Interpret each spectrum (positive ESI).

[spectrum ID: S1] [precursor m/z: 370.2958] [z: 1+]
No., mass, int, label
1, 85.029, 100, C4H5O2+
2, 370.296, 46, C21H40NO4+ (precursor)
3, 91.889, 20, 
4, 171.066, 14, C8H11O4+ loss of C13H29N
5, 69.070, 13, C5H9+
6, 60.081, 12, C3H10N+
7, 90.977, 10, 
8, 111.117, 9, C8H15+
9, 191.179, 8, C14H23+ loss of C7H17NO4
10, 185.880, 8, 
11, 236.290, 8, 
12, 156.177, 8, 
13, 85.108, 8, 
14, 325.936, 7, 
15, 135.903, 7, 
16, 72.081, 7, C4H10N+
17, 97.101, 7, C7H13+
18, 69.916, 7, 
ID: Composition C21H40NO4+; not identified further. Estimated probability 0.98. Eluted at 4.5 min.

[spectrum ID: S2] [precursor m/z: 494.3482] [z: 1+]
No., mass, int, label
1, 85.029, 100, C4H5O2+
2, 123.044, 57, C7H7O2+
3, 333.242, 24, C21H33O3+ loss of C7H15NO3
4, 494.348, 23, C28H48NO6+ (precursor)
5, 60.081, 14, C3H10N+
6, 91.890, 10, 
7, 144.102, 10, C7H14NO2+
8, 95.086, 6, C7H11+
9, 81.070, 6, C6H9+
10, 69.070, 5, C5H9+
11, 403.220, 5, 
12, 296.046, 5, 
13, 388.418, 5, 
14, 239.182, 4, 
15, 259.187, 4, 
16, 334.855, 4, 
17, 168.850, 4, 
18, 178.018, 4, 
ID: Level 3: CAR 21:4;O2 | C28H47NO6 | [M+H]+. The places of the oxygens and of any double bond are not determined. Eluted at 4.4 min.

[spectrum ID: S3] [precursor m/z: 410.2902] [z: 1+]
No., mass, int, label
1, 410.290, 100, C23H40NO5+ (precursor)
2, 109.101, 32, C8H13+
3, 67.055, 25, C5H7+
4, 189.164, 22, C14H21+
5, 85.029, 21, C4H5O2+
6, 119.086, 20, C9H11+
7, 60.081, 19, C3H10N+
8, 133.102, 18, C10H13+
9, 81.070, 12, C6H9+
10, 107.086, 11, C8H11+
11, 93.070, 11, C7H9+
12, 121.101, 9, C9H13+
13, 99.080, 9, C6H11O+
14, 91.054, 9, C7H7+
15, 71.086, 9, C5H11+
16, 95.086, 8, C7H11+
17, 147.117, 8, C11H15+
18, 79.054, 8, C6H7+
ID: Lipid: CAR 16:3;O (C23H39NO5, [M+H]+). Eluted at 4.3 min.

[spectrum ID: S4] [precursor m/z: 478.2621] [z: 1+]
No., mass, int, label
1, 126.022, 100, C2H8NO3S+
2, 335.237, 31, C24H31O+ loss of C2H9NO4S
3, 353.248, 14, C24H33O2+ loss of C2H7NO3S
4, 95.086, 13, C7H11+
5, 91.889, 13, 
6, 157.101, 13, C12H13+
7, 135.117, 13, C10H15+
8, 159.117, 12, C12H15+
9, 208.064, 12, C7H14NO4S+
10, 133.102, 9, C10H13+
11, 217.159, 9, C15H21O+
12, 171.117, 9, C13H15+
13, 478.262, 8, C26H40NO5S+ (precursor)
14, 107.086, 8, C8H11+
15, 199.148, 8, C15H19+
16, 211.149, 8, C16H19+
17, 131.086, 8, C10H11+
18, 123.117, 8, C9H15+
ID: Composition C26H40NO5S+; not identified further. Class: Steroids and steroid derivatives. Estimated probability 0.97. Eluted at 4.2 min.

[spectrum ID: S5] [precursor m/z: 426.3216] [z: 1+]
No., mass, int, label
1, 355.263, 100, C24H35O2+ loss of H9NO3
2, 373.274, 29, C24H37O3+ loss of 2 H2O + NH3
3, 356.267, 29, 
4, 374.277, 9, 
5, 337.253, 7, C24H33O+ loss of H11NO4
6, 213.164, 7, C16H21+
7, 159.117, 6, C12H15+
8, 245.154, 5, 
9, 319.242, 5, 
10, 199.149, 5, C15H19+
11, 147.117, 4, C11H15+
12, 145.101, 4, C11H13+
13, 227.143, 4, C16H19O+ loss of C8H25NO4
14, 81.070, 4, C6H9+
15, 227.180, 3, C17H23+ loss of C7H21NO5
16, 209.133, 3, C16H17+
17, 357.270, 3, 
18, 107.086, 3, C8H11+
ID: Putatively cholic acid (C24H40O5, [M+NH4]+): CC(CCC(=O)O)C1CCC2C3C(O)CC4CC(O)CCC4(C)C3CC(O)C12C. Compound class: Steroids and steroid derivatives. Eluted at 4.3 min.

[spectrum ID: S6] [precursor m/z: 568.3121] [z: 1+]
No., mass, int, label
1, 151.076, 100, C9H11O2+
2, 191.107, 12, C12H15O2+
3, 152.079, 11, 
4, 175.076, 10, C11H11O2+
5, 357.243, 9, C23H33O3+
6, 217.086, 8, C13H13O3+
7, 291.086, 7, C15H15O6+
8, 141.019, 6, C6H5O4+
9, 165.091, 4, C10H13O2+
10, 247.097, 4, C14H15O4+
11, 237.185, 4, C15H25O2+
12, 95.086, 4, 
13, 109.102, 3, 
14, 177.091, 3, 
15, 219.174, 2, 
16, 375.253, 2, 
17, 223.169, 2, 
18, 207.174, 2, 
ID: C29H46NO10+; most likely C29H42O10 as [M+NH4]+. No structure assigned. Estimated probability 0.98. Eluted at 4.5 min.

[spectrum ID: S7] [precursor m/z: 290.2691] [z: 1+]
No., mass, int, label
1, 290.269, 100, C16H36NO3+ (precursor)
2, 242.248, 33, C15H32NO+ loss of CH4O2
3, 122.081, 9, C4H12NO3+ loss of C12H24
4, 74.060, 8, C3H8NO+
5, 88.076, 6, C4H10NO+
6, 243.252, 6, 
7, 58.066, 4, C3H8N+
8, 118.086, 4, C5H12NO2+ loss of C11H24O
9, 56.050, 4, C3H6N+
10, 57.070, 3, C4H9+
11, 272.258, 2, C16H34NO2+ loss of H2O
12, 226.181, 1, 
13, 227.183, 1, 
14, 209.840, 1, 
15, 175.829, 1, 
16, 160.011, 1, 
17, 82.063, 1, 
18, 60.045, 1, 
ID: C16H36NO3+; most likely C16H35NO3 as [M+H]+. No structure assigned. Class: Organonitrogen compounds. Estimated probability 0.90. Eluted at 4.2 min.
Ranked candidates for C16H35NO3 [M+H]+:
N,N-bis(2-hydroxyethyl)dodecan-1-amine oxide, CCCCCCCCCCCC[N+]([O-])(CCO)CCO 49%
other 51%

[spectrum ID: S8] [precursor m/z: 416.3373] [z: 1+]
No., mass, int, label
1, 85.029, 100, C4H5O2+
2, 416.337, 40, C23H46NO5+ (precursor)
3, 60.081, 14, C3H10N+
4, 201.113, 5, C10H17O4+
5, 86.032, 5, 
6, 144.102, 5, C7H14NO2+
7, 111.044, 4, C6H7O2+
8, 71.086, 4, C5H11+
9, 339.253, 3, 
10, 129.055, 3, 
11, 101.060, 3, 
12, 147.066, 3, 
13, 91.889, 3, 
14, 69.070, 2, 
15, 135.117, 2, 
16, 83.049, 2, 
17, 97.101, 2, 
18, 55.055, 2, 
ID: acylcarnitine; CAR 16:0;O; C23H45NO5; [M+H]+. Eluted at 4.2 min.

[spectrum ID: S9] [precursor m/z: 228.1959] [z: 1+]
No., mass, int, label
1, 95.086, 100, C7H11+ loss of C6H15NO2
2, 109.101, 64, C8H13+ loss of C5H13NO2
3, 175.148, 53, C13H19+ loss of 2 H2O + NH3
4, 83.086, 51, C6H11+ loss of C7H15NO2
5, 81.070, 49, C6H9+ loss of C7H17NO2
6, 193.159, 29, C13H21O+ loss of H2O + NH3
7, 97.101, 28, C7H13+ loss of C6H13NO2
8, 67.055, 26, C5H7+ loss of C8H19NO2
9, 133.102, 20, C10H13+ loss of C3H13NO2
10, 93.070, 19, C7H9+ loss of C6H17NO2
11, 55.055, 19, C4H7+ loss of C9H19NO2
12, 119.086, 15, C9H11+ loss of C4H15NO2
13, 97.065, 15, C6H9O+ loss of C7H17NO
14, 69.070, 15, C5H9+ loss of C8H17NO2
15, 100.112, 14, C6H14N+ loss of C7H12O2
16, 111.081, 13, C7H11O+ loss of C6H15NO
17, 101.116, 12, 
18, 91.890, 12, 
ID: Composition C13H26NO2+; not identified further. Class: Fatty Acyls. Estimated probability 1.00. Eluted at 4.3 min.

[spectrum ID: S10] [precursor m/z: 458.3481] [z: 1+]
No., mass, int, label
1, 85.029, 100, C4H5O2+
2, 458.348, 57, C25H48NO6+ (precursor)
3, 315.253, 17, C18H35O4+ loss of C7H13NO2
4, 60.081, 14, C3H10N+
5, 135.117, 7, C10H15+
6, 81.070, 7, C6H9+
7, 109.101, 7, C8H13+
8, 91.890, 6, 
9, 119.086, 6, C9H11+
10, 95.086, 5, C7H11+
11, 69.070, 5, C5H9+
12, 316.257, 5, 
13, 144.102, 4, C7H14NO2+
14, 149.133, 4, 
15, 107.086, 3, 
16, 86.032, 3, 
17, 382.836, 3, 
18, 261.914, 3, 
ID: Fragments are those of a acylcarnitine. Mass fits CAR 18:1;O2, C25H47NO6, as [M+H]+. Only the carbons, unsaturation and extra oxygens of the chain are known. Eluted at 4.5 min.

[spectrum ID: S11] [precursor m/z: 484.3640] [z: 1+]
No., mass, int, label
1, 413.305, 100, C27H41O3+ loss of H9NO3
2, 414.308, 29, 
3, 431.315, 25, C27H43O4+ loss of 2 H2O + NH3
4, 159.117, 13, C12H15+
5, 432.320, 12, 
6, 395.296, 10, C27H39O2+ loss of H11NO4
7, 395.332, 9, 
8, 227.180, 9, C17H23+
9, 107.086, 9, C8H11+
10, 81.070, 8, C6H9+
11, 213.164, 7, C16H21+
12, 145.101, 7, C11H13+
13, 135.117, 7, C10H15+
14, 215.180, 7, C16H23+
15, 171.117, 6, C13H15+
16, 93.070, 5, C7H9+
17, 417.186, 5, 
18, 133.102, 5, C10H13+
ID: C27H50NO6+; most likely C27H46O6 as [M+NH4]+. No structure assigned. Class: Steroids and steroid derivatives. Estimated probability 0.93. Eluted at 4.3 min.
Ranked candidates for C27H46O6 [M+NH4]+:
CC(CCC(O)C(C)C(=O)O)C1CCC2C3C(O)CC4CC(O)CCC4(C)C3CC(O)C12C 13%
CC(CCCC(C)(O)C(=O)O)C1CCC2C3C(O)CC4CC(O)CCC4(C)C3CC(O)C12C 11%
CC(CCC(O)C(C)C(=O)O)C1C(O)CC2C3C(O)CC4CC(O)CCC4(C)C3CCC21C 3%
other 73%

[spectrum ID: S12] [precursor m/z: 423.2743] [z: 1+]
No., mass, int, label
1, 405.264, 100, C24H37O5+ loss of H2O
2, 95.086, 45, C7H11+
3, 406.267, 41, 
4, 93.070, 39, C7H9+
5, 341.248, 30, C23H33O2+ loss of CH6O4
6, 145.101, 28, C11H13+
7, 121.101, 28, C9H13+
8, 81.070, 26, C6H9+
9, 109.101, 24, C8H13+
10, 147.117, 23, C11H15+
11, 135.117, 22, C10H15+
12, 107.086, 21, C8H11+
13, 351.232, 19, C24H31O2+ loss of H8O4
14, 105.070, 17, C8H9+
15, 323.238, 17, C23H31O+ loss of CH8O5
16, 159.117, 16, C12H15+
17, 133.101, 15, C10H13+
18, 161.133, 14, C12H17+
ID: C24H39O6+; most likely C24H38O6 as [M+H]+. No structure assigned. Estimated probability 0.94. Eluted at 4.2 min.

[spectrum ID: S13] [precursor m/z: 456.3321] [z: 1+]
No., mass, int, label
1, 85.029, 100, C4H5O2+
2, 456.332, 57, C25H46NO6+ (precursor)
3, 60.081, 26, C3H10N+
4, 121.101, 20, C9H13+
5, 135.117, 15, C10H15+
6, 277.216, 14, C18H29O2+ loss of C7H17NO4
7, 81.070, 10, C6H9+
8, 144.102, 8, C7H14NO2+
9, 95.086, 8, C7H11+
10, 107.086, 7, C8H11+
11, 93.070, 7, C7H9+
12, 67.055, 6, C5H7+
13, 379.248, 5, C22H35O5+ loss of C3H11NO
14, 149.133, 5, C11H17+
15, 86.032, 5, 
16, 83.086, 5, C6H11+
17, 109.101, 5, C8H13+
18, 133.102, 4, C10H13+
ID: acylcarnitine; CAR 18:2;O2; C25H45NO6; [M+H]+. The places of the oxygens and of any double bond are not determined. Eluted at 4.3 min.

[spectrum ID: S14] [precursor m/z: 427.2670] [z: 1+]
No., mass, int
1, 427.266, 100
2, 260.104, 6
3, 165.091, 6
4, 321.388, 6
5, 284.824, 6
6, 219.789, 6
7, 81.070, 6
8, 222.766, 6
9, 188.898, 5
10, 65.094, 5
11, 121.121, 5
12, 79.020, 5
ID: Unknown. Eluted at 4.2 min.

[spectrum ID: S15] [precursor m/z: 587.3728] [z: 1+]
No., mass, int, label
1, 253.195, 100, C19H25+
2, 109.101, 53, C8H13+
3, 335.273, 53, C17H39N2O2S+
4, 255.211, 49, C19H27+
5, 516.315, 47, C30H46NO4S+ loss of H9NO3
6, 126.022, 46, C2H8NO3S+
7, 262.111, 32, C11H20NO4S+
8, 391.299, 30, 
9, 145.102, 30, C11H13+
10, 159.117, 28, C12H15+
11, 147.117, 25, C11H15+
12, 161.133, 23, C12H17+
13, 517.318, 22, 
14, 133.102, 21, C10H13+
15, 213.164, 20, C16H21+
16, 131.086, 19, C10H11+
17, 121.101, 19, C9H13+
18, 135.117, 19, C10H15+
ID: C30H55N2O7S+; most likely C30H51NO7S as [M+NH4]+. No structure assigned. Class: Steroids and steroid derivatives. Estimated probability 0.94. Eluted at 4.2 min.

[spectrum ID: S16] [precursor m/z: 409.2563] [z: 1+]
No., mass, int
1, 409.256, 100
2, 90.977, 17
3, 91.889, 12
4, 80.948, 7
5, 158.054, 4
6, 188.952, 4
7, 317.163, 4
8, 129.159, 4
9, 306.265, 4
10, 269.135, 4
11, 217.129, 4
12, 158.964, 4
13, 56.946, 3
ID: Not annotated. Eluted at 4.5 min.

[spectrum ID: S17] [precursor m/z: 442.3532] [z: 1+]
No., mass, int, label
1, 85.029, 100, C4H5O2+
2, 442.353, 37, C25H48NO5+ (precursor)
3, 60.081, 14, C3H10N+
4, 69.070, 7, C5H9+
5, 83.086, 5, C6H11+
6, 144.102, 4, C7H14NO2+
7, 81.070, 4, C6H9+
8, 86.032, 4, 
9, 97.101, 4, 
10, 95.086, 3, 
11, 109.102, 3, 
12, 55.055, 3, 
ID: CAR 18:1;O, C25H47NO5, [M+H]+; acylcarnitine by its class-specific fragments. Eluted at 4.4 min.

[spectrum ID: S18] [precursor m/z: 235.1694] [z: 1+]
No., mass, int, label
1, 217.159, 100, C15H21O+ loss of H2O
2, 235.169, 26, C15H23O2+ (precursor)
3, 218.162, 20, 
4, 121.101, 3, 
5, 91.890, 3, 
6, 133.101, 2, 
ID: Composition C15H23O2+; not identified further. Estimated probability 1.00. Eluted at 4.3 min.

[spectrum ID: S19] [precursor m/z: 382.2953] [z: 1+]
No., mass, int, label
1, 85.029, 100, C4H5O2+
2, 382.295, 86, C22H40NO4+ (precursor)
3, 69.070, 64, C5H9+
4, 60.081, 31, C3H10N+
5, 123.117, 24, C9H15+
6, 109.101, 22, C8H13+
7, 95.086, 8, C7H11+
8, 97.101, 8, C7H13+
9, 81.070, 8, C6H9+
10, 153.128, 7, C10H17O+
11, 83.086, 7, C6H11+
12, 144.102, 6, C7H14NO2+
13, 55.055, 6, C4H7+
14, 255.159, 5, C14H23O4+ loss of C8H17N
15, 111.117, 5, C8H15+
16, 147.117, 5, C11H15+
17, 203.180, 5, C15H23+ loss of C7H17NO4
18, 139.112, 5, C9H15O+
ID: Composition C22H40NO4+; not identified further. Estimated probability 1.00. Eluted at 4.5 min.

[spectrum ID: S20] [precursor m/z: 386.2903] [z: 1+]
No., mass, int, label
1, 386.290, 100, C21H40NO5+ (precursor)
2, 95.086, 74, C7H11+
3, 109.101, 59, C8H13+
4, 83.086, 22, C6H11+
5, 85.029, 21, C4H5O2+
6, 165.164, 18, C12H21+
7, 60.081, 18, C3H10N+
8, 81.070, 15, C6H9+
9, 183.175, 14, C12H23O+
10, 144.102, 11, C7H14NO2+
11, 67.055, 11, C5H7+
12, 91.888, 11, 
13, 110.105, 9, 
14, 123.117, 8, C9H15+
15, 97.102, 6, C7H13+
16, 55.055, 5, C4H7+
17, 118.037, 5, 
18, 97.065, 5, C6H9O+
ID: Composition C21H40NO5+; not identified further. Estimated probability 1.00. Eluted at 4.3 min.

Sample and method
Sample origin: Mus musculus
Acquired on: Q Exactive
Preparation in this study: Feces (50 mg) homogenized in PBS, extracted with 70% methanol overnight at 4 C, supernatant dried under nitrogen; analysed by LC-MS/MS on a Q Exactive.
This injection: treatment: mono-colonized with Paraprevotella xylaniphila; material: feces
Project: Mono-Colonized GF Reporter Mice
Tags: Germ-free, Mouse
